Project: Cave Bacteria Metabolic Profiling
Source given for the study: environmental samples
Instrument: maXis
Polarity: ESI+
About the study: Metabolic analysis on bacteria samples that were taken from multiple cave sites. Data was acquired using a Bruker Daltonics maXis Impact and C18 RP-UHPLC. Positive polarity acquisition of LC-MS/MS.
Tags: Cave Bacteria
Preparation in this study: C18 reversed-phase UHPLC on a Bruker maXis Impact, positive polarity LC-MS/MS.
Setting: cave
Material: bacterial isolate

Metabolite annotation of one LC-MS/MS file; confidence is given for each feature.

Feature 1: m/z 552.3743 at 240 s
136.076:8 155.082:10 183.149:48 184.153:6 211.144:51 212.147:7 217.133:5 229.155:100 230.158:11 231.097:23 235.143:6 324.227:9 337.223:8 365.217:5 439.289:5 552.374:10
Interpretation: Likely formula C28H49N5O6 ([M+H]+, ion C28H50N5O6+). (p = 0.90).
Candidates for C28H49N5O6 [M+H]+, with the chance of each: CC(C)CC(N)C(=O)N1CCCC1C(=O)NC(CC(C)C)C(=O)N1CCCC1C(=O)NC(CC(C)C)C(=O)O (0.11); CCC(C)C(N)C(=O)N1CCCC1C(=O)NC(C(=O)N1CCCC1C(=O)NC(C(=O)O)C(C)CC)C(C)CC (in silico) (0.04); something else (0.85)
Fragment ions: m/z 136.076 C8H10NO+; m/z 155.082 C7H11N2O2+; m/z 183.149 C10H19N2O+; m/z 211.144 C11H19N2O2+; m/z 217.133 C13H17N2O+; m/z 229.155 C11H21N2O3+; m/z 231.097 C9H15N2O5+; m/z 235.143 C13H19N2O2+; m/z 337.223 C17H29N4O3+; m/z 365.217 C18H29N4O4+; m/z 439.289 C22H39N4O5+; m/z 552.374 C28H50N5O6+ precursor

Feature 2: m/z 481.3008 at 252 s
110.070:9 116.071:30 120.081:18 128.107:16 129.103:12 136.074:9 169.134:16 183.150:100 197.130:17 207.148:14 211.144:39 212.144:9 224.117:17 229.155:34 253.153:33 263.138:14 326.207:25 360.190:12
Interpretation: Likely formula C24H40N4O6 ([M+H]+, ion C24H41N4O6+). (p = 0.94).
Fragment ions: m/z 110.070 C5H8N3+; m/z 116.071 C5H10NO2+; m/z 120.081 C8H10N+; m/z 128.107 C7H14NO+; m/z 129.103 C6H13N2O+; m/z 169.134 C9H17N2O+; m/z 183.150 C10H19N2O+; m/z 197.130 C10H17N2O2+; m/z 207.148 C12H19N2O+; m/z 211.144 C11H19N2O2+; m/z 224.117 C14H14N3+; m/z 229.155 C11H21N2O3+; m/z 326.207 C16H28N3O4+

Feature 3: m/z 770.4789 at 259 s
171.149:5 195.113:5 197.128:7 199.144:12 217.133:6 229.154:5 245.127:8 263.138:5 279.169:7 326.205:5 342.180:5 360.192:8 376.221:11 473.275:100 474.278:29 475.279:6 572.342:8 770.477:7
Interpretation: Likely formula C40H63N7O8 ([M+H]+, ion C40H64N7O8+). (p = 0.95).
Candidates for C40H63N7O8 [M+H]+, with the chance of each: CC(C)CC(NC(=O)C(Cc1ccccc1)NC(=O)C1CCCN1C(=O)C1CCCN1C(=O)C(NC(=O)C(NC(=O)C(N)C(C)C)C(C)C)C(C)C)C(=O)O (in silico) (0.15); something else (0.85)
Fragment ions: m/z 171.149 C9H19N2O+; m/z 195.113 C10H15N2O2+; m/z 197.128 C10H17N2O2+; m/z 199.144 C10H19N2O2+; m/z 217.133 C13H17N2O+; m/z 229.154 C11H21N2O3+; m/z 770.477 C40H64N7O8+ precursor

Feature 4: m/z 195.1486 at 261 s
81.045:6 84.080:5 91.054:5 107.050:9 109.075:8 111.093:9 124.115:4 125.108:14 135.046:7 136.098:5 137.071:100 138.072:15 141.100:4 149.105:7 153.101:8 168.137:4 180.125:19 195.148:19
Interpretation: The ion is C11H19N2O+. (p = 0.92).
Fragment ions: m/z 81.045 C4H5N2+; m/z 84.080 C5H10N+; m/z 91.054 C7H7+; m/z 107.050 C7H7O+ loss of C4H12N2; m/z 109.075 C6H9N2+ loss of C5H10O; m/z 111.093 C6H11N2+ loss of C5H8O; m/z 125.108 C7H13N2+ loss of C4H6O; m/z 137.071 C7H9N2O+ loss of C4H10; m/z 153.101 C8H13N2O+ loss of C3H6; m/z 168.137 C10H18NO+ loss of HCN; m/z 195.148 C11H19N2O+ precursor

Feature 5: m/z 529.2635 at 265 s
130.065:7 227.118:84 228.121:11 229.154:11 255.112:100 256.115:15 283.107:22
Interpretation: The ion is C27H37N4O7+. This ion alone may not settle the call. (p = 0.91).
Fragment ions: m/z 130.065 C9H8N+; m/z 227.118 C14H15N2O+; m/z 229.154 C11H21N2O3+; m/z 255.112 C15H15N2O2+

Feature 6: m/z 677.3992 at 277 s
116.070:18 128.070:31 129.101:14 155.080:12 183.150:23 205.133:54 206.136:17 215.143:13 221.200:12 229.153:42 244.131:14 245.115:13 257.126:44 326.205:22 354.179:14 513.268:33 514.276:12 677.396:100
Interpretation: No confident match or formula.

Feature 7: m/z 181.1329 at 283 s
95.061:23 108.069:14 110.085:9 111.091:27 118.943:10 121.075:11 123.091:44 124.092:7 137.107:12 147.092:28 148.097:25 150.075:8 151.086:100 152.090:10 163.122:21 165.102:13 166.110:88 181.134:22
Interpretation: Likely formula C10H16N2O ([M+H]+, ion C10H17N2O+). (p = 0.84).
Fragment ions: m/z 95.061 C5H7N2+ loss of C5H10O; m/z 111.091 C6H11N2+ loss of C4H6O; m/z 121.075 C7H9N2+ loss of C3H8O; m/z 123.091 C7H11N2+ loss of C3H6O; m/z 137.107 C8H13N2+ loss of C2H4O; m/z 147.092 C9H11N2+ loss of CH6O; m/z 151.086 C8H11N2O+ loss of C2H6; m/z 163.122 C10H15N2+ loss of H2O; m/z 165.102 C9H13N2O+ loss of CH4; m/z 181.134 C10H17N2O+ precursor

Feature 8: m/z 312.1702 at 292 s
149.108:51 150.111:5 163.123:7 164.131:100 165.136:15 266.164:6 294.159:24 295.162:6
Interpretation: The ion is C18H22N3O2+. (p = 0.96).
Fragment ions: m/z 149.108 C9H13N2+; m/z 163.123 C10H15N2+; m/z 266.164 C17H20N3+ loss of CH2O2; m/z 294.159 C18H20N3O+ loss of H2O

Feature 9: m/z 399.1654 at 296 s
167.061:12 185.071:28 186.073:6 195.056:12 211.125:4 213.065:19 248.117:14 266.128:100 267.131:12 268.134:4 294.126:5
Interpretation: Likely formula C20H22N4O5 ([M+H]+, ion C20H23N4O5+). (p = 0.96).
Candidates for C20H22N4O5 [M+H]+, with the chance of each: CC(C)C(NC(=O)c1cc2c(cn1)[nH]c1ccccc12)C(=O)NC(CO)C(=O)O (in silico) (0.20); something else (0.80)
Fragment ions: m/z 167.061 C11H7N2+; m/z 185.071 C11H9N2O+; m/z 195.056 C12H7N2O+; m/z 211.125 C14H15N2+; m/z 213.065 C12H9N2O2+; m/z 248.117 C16H14N3+; m/z 266.128 C16H16N3O+; m/z 294.126 C17H16N3O2+

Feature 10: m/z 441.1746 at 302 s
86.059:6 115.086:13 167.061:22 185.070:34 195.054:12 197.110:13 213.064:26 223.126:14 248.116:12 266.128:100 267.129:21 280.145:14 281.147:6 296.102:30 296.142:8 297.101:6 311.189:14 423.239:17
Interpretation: Likely formula C22H24N4O6 ([M+H]+, ion C22H25N4O6+). (p = 0.91).
Candidates for C22H24N4O6 [M+H]+, with the chance of each: CC(C)C(NC(=O)c1cc2c(cn1)[nH]c1ccccc12)C(=O)NC(CCC(=O)O)C(=O)O (in silico) (0.22); something else (0.78)
Fragment ions: m/z 86.059 C4H8NO+; m/z 115.086 C5H11N2O+; m/z 167.061 C11H7N2+; m/z 185.070 C11H9N2O+; m/z 195.054 C12H7N2O+; m/z 248.116 C16H14N3+; m/z 266.128 C16H16N3O+; m/z 280.145 C17H18N3O+; m/z 296.102 C16H14N3O3+; m/z 296.142 C17H18N3O2+; m/z 311.189 C18H23N4O+

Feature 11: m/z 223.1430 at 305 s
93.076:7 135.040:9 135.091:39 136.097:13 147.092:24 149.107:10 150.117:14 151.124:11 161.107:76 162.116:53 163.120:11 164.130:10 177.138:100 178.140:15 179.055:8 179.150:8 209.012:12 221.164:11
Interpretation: The ion is C12H19N2O2+. (p = 0.94).
Fragment ions: m/z 135.091 C8H11N2+ loss of C4H8O2; m/z 147.092 C9H11N2+ loss of C3H8O2; m/z 149.107 C9H13N2+ loss of C3H6O2; m/z 151.124 C9H15N2+ loss of C3H4O2; m/z 161.107 C10H13N2+ loss of C2H6O2; m/z 177.138 C11H17N2+ loss of CH2O2

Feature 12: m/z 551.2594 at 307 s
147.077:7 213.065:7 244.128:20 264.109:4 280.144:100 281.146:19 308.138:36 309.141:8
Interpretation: Likely formula C28H34N6O6 ([M+H]+, ion C28H35N6O6+). Likely class: Carboxylic acids and derivatives. (p = 0.94).
Fragment ions: m/z 147.077 C5H11N2O3+; m/z 213.065 C12H9N2O2+; m/z 244.128 C10H18N3O4+; m/z 264.109 C11H14N5O3+

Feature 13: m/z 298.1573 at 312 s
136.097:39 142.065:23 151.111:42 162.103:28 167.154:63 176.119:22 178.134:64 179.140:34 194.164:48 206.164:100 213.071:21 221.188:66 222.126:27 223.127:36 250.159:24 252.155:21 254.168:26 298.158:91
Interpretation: C14H24N3O2S+ fits the precursor and fragments; [M+H]+ of C14H23N3O2S. Structure not assigned.
Fragment ions: m/z 142.065 C10H8N+; m/z 162.103 C9H12N3+; m/z 167.154 C10H19N2+; m/z 176.119 C10H14N3+; m/z 178.134 C10H16N3+; m/z 194.164 C11H20N3+; m/z 206.164 C12H20N3+ loss of C2H4O2S; m/z 213.071 C9H13N2O2S+ loss of C5H11N; m/z 223.127 C12H19N2S+ loss of C2H5NO2; m/z 252.155 C13H22N3S+ loss of CH2O2; m/z 254.168 C13H24N3S+ loss of CO2; m/z 298.158 C14H24N3O2S+ precursor

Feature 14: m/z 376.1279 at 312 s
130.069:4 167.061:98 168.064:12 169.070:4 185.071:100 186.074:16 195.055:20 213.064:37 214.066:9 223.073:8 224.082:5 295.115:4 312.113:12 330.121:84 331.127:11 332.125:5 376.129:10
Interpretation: Likely formula C21H17N3O4 ([M+H]+, ion C21H18N3O4+). (p = 0.97).
Candidates for C21H17N3O4 [M+H]+, with the chance of each: O=C(NC(Cc1ccc(O)cc1)C(=O)O)c1cc2c(cn1)[nH]c1ccccc12 (0.17); O=C(NC(Cc1ccc(O)cc1)C(=O)O)c1nccc2c1[nH]c1ccccc12 (in silico) (0.16); something else (0.67)
Fragment ions: m/z 167.061 C11H7N2+; m/z 185.071 C11H9N2O+; m/z 195.055 C12H7N2O+; m/z 213.064 C12H9N2O2+; m/z 223.073 C10H11N2O4+; m/z 224.082 C13H10N3O+; m/z 312.113 C20H14N3O+ loss of CH2O2 + H2O; m/z 330.121 C20H16N3O2+ loss of CH2O2; m/z 376.129 C21H18N3O4+ precursor

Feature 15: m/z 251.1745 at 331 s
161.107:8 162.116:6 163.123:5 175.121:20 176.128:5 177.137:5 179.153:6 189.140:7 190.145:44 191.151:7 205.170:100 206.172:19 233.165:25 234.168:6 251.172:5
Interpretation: Likely formula C14H22N2O2 ([M+H]+, ion C14H23N2O2+). (p = 0.83).
Fragment ions: m/z 161.107 C10H13N2+ loss of C4H10O2; m/z 163.123 C10H15N2+ loss of C4H8O2; m/z 175.121 C11H15N2+ loss of C3H8O2; m/z 177.137 C11H17N2+ loss of C3H6O2; m/z 179.153 C11H19N2+ loss of C3H4O2; m/z 189.140 C12H17N2+ loss of C2H6O2; m/z 205.170 C13H21N2+ loss of CH2O2; m/z 233.165 C14H21N2O+ loss of H2O

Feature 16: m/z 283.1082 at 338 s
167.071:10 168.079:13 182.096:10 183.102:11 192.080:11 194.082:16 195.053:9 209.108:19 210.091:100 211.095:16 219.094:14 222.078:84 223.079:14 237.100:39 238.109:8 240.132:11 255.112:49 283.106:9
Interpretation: Likely formula C16H14N2O3 ([M+H]+, ion C16H15N2O3+). (p = 0.87).
Fragment ions: m/z 167.071 C9H11O3+; m/z 182.096 C13H12N+; m/z 192.080 C14H10N+ loss of C2H5NO3; m/z 194.082 C10H12NO3+ loss of C6H3N; m/z 209.108 C14H13N2+ loss of C2H2O3; m/z 210.091 C14H12NO+ loss of C2H3NO2; m/z 219.094 C15H11N2+ loss of CH2O2 + H2O; m/z 237.100 C15H13N2O+ loss of CH2O2; m/z 255.112 C15H15N2O2+ loss of CO; m/z 283.106 C16H15N2O3+ precursor

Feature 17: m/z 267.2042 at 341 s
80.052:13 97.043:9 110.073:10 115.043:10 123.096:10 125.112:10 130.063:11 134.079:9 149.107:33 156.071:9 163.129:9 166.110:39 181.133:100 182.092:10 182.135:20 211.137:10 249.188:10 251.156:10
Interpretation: No confident match or formula.

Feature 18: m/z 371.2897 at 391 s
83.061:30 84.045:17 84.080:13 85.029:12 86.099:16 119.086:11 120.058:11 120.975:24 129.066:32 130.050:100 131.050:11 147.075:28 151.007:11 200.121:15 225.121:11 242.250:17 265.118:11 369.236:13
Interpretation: The ion is C20H39N2O4+. (p = 0.96).
Fragment ions: m/z 83.061 C4H7N2+; m/z 84.045 C4H6NO+; m/z 84.080 C5H10N+; m/z 85.029 C4H5O2+; m/z 119.086 C9H11+; m/z 129.066 C5H9N2O2+; m/z 130.050 C5H8NO3+; m/z 131.050 C9H7O+; m/z 147.075 C5H11N2O3+; m/z 242.250 C15H32NO+

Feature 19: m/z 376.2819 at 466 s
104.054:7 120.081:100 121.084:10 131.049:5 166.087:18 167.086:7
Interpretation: Likely formula C23H37NO3 ([M+H]+, ion C23H38NO3+). Likely class: Carboxylic acids and derivatives. (p = 0.94).
Candidates for C23H37NO3 [M+H]+, with the chance of each: N-Tetradecanoylphenylalanine, CCCCCCCCCCCCCC(=O)NC(Cc1ccccc1)C(=O)O (0.33); something else (0.67)
Fragment ions: m/z 120.081 C8H10N+; m/z 131.049 C9H7O+; m/z 166.087 C9H12NO2+; m/z 167.086 C13H11+

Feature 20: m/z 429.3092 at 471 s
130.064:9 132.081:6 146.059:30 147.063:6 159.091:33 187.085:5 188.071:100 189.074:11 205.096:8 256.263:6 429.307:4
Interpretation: Likely formula C26H40N2O3 ([M+H]+, ion C26H41N2O3+). (p = 0.95).
Candidates for C26H40N2O3 [M+H]+, with the chance of each: 3-(1H-indol-3-yl)-2-(pentadecanoylamino)propanoic acid, CCCCCCCCCCCCCCC(=O)NC(Cc1c[nH]c2ccccc12)C(=O)O (in silico) (0.12); something else (0.88)
Fragment ions: m/z 130.064 C9H8N+; m/z 132.081 C9H10N+; m/z 146.059 C9H8NO+; m/z 159.091 C10H11N2+; m/z 187.085 C11H11N2O+; m/z 188.071 C11H10NO2+; m/z 205.096 C11H13N2O2+; m/z 256.263 C16H34NO+

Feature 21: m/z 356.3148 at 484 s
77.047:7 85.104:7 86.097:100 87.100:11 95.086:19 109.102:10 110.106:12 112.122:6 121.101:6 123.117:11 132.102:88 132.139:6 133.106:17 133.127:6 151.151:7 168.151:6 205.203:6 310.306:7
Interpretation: Level 3: C21H41NO3 | [M+H]+ | C(C(C)C)C(NC(=O)CCCCCCCCCCCCCC)C(=O)O or isomer Branching and double-bond position are not determined by this spectrum.
Fragment ions: m/z 86.097 C5H12N+; m/z 95.086 C7H11+; m/z 109.102 C8H13+; m/z 123.117 C9H15+; m/z 132.102 C6H14NO2+

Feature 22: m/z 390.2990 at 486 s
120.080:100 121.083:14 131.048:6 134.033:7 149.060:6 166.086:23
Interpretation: [M+H]+ of C24H39NO3. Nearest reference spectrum Phe-C15:0, CCCCCCCCCCCCCCC(=O)NC(Cc1ccccc1)C(=O)O; the fit is partial, so an isomer is as likely. Chain, branch and double-bond positions are not determined.
Fragment ions: m/z 120.080 C8H10N+; m/z 131.048 C9H7O+; m/z 149.060 C9H9O2+; m/z 166.086 C9H12NO2+

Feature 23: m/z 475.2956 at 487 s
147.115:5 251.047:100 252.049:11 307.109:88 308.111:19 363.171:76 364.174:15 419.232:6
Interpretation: Likely formula C28H43O4P ([M+H]+, ion C28H44O4P+). Likely class: Organic phosphoric acids and derivatives. (p = 0.90).
Candidates for C28H43O4P [M+H]+, with the chance of each: bis(2,4-ditert-butylphenyl) hydrogen phosphate, CC(C)(C)c1ccc(OP(=O)(O)Oc2ccc(C(C)(C)C)cc2C(C)(C)C)c(C(C)(C)C)c1 (0.30); bis(2,6-ditert-butylphenyl) hydrogen phosphate, CC(C)(C)c1cccc(C(C)(C)C)c1OP(=O)(O)Oc1c(C(C)(C)C)cccc1C(C)(C)C (0.07); CC(C)(C)CC(C)(C)c1ccc(OP(=O)(O)Oc2ccc(C(C)(C)CC(C)(C)C)cc2)cc1 (0.04); bis(3,5-ditert-butylphenyl) hydrogen phosphate, CC(C)(C)c1cc(OP(=O)(O)Oc2cc(C(C)(C)C)cc(C(C)(C)C)c2)cc(C(C)(C)C)c1 (0.03); something else (0.56)
Fragment ions: m/z 147.115 C11H15+; m/z 307.109 C16H20O4P+; m/z 363.171 C20H28O4P+; m/z 419.232 C24H36O4P+ loss of C4H8

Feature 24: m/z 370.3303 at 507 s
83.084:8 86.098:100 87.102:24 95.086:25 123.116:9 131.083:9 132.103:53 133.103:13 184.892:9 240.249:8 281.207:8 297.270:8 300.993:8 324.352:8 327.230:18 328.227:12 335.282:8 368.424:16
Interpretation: The ion is C22H44NO3+. (p = 0.99).
Fragment ions: m/z 83.084 C6H11+; m/z 86.098 C5H12N+; m/z 95.086 C7H11+; m/z 123.116 C9H15+; m/z 132.103 C6H14NO2+; m/z 133.103 C10H13+

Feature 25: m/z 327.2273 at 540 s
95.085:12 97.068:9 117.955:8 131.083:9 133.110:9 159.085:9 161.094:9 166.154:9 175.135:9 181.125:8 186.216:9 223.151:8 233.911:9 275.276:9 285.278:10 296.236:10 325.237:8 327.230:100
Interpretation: No confident match or formula.

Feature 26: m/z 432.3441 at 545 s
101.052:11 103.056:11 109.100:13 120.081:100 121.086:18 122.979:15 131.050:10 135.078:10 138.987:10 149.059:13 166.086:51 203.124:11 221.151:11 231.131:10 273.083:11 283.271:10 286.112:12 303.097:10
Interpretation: The ion is C27H46NO3+. (p = 0.93).
Fragment ions: m/z 109.100 C8H13+; m/z 120.081 C8H10N+; m/z 131.050 C9H7O+; m/z 149.059 C9H9O2+; m/z 166.086 C9H12NO2+

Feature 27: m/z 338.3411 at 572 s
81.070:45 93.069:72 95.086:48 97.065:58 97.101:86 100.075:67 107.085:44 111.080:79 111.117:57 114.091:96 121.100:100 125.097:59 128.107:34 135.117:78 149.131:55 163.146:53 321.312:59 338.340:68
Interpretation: Tentative: FA 22:1 amide (C22H43NO, [M+H]+). Double-bond position and branching are not determined.
Fragment ions: m/z 81.070 C6H9+; m/z 93.069 C7H9+; m/z 95.086 C7H11+; m/z 97.065 C6H9O+; m/z 97.101 C7H13+; m/z 100.075 C5H10NO+; m/z 107.085 C8H11+; m/z 111.080 C7H11O+; m/z 111.117 C8H15+; m/z 114.091 C6H12NO+; m/z 121.100 C9H13+; m/z 125.097 C8H13O+; m/z 128.107 C7H14NO+; m/z 135.117 C10H15+; m/z 149.131 C11H17+; m/z 321.312 C22H41O+ loss of NH3; m/z 338.340 C22H44NO+ precursor

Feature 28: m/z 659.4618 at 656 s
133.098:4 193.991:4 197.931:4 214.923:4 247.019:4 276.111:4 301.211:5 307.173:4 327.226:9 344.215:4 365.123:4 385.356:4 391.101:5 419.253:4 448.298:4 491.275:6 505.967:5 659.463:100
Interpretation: No annotation.

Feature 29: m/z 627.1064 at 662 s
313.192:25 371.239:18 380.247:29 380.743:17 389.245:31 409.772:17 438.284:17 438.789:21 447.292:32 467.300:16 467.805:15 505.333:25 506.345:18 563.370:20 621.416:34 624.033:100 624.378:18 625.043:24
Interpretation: Unknown.
